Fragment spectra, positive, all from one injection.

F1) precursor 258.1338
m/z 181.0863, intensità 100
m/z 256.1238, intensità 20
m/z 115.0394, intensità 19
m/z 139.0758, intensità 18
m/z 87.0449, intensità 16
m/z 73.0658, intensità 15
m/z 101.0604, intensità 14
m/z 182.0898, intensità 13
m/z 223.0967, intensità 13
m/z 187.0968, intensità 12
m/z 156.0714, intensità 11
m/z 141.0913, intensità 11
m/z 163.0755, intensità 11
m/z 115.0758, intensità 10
Likely formula C12H16O5 ([M+NH4]+, ion C12H20NO5+). Estimated probability 0.95. Observed at 4.9 min.
Assigned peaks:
  223.0967 C12H15O4+
  187.0968 C9H15O4+
  181.0863 C10H13O3+
  163.0755 C10H11O2+
  141.0913 C8H13O2+
  139.0758 C8H11O2+
  115.0758 C6H11O2+
  115.0394 C5H7O3+
  101.0604 C5H9O2+
  87.0449 C4H7O2+
  73.0658 C4H9O+

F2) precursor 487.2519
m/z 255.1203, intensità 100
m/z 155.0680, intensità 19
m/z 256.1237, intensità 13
Not annotated. Observed at 4.9 min.

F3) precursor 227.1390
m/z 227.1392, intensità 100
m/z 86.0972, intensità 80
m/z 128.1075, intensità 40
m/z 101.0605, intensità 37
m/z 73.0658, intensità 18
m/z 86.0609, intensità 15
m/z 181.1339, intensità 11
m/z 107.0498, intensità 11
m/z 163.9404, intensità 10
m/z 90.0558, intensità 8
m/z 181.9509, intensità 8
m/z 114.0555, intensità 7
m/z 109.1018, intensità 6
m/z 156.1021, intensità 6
Likely formula C11H18N2O3 ([M+H]+, ion C11H19N2O3+). Estimated probability 0.78. Observed at 5.0 min.
Assigned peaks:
  227.1392 C11H19N2O3+ precursor
  181.1339 C10H17N2O+
  156.1021 C8H14NO2+
  128.1075 C7H14NO+
  114.0555 C5H8NO2+
  109.1018 C8H13+
  107.0498 C7H7O+
  101.0605 C5H9O2+
  90.0558 C3H8NO2+
  86.0972 C5H12N+
  86.0609 C4H8NO+
  73.0658 C4H9O+

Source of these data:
Species: Fusarium fujikuroi
Mass spectrometer: Q Exactive
Study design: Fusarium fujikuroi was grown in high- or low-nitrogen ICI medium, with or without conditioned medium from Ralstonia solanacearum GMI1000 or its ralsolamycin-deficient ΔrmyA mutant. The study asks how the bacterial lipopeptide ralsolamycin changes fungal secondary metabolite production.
Run details: material: culture extract; medium: low-nitrogen ICI medium (6 mM NH4NO3); treatment: conditioned medium of R. solanacearum GMI1000 (ralsolamycin producer)
Project: Fusarium
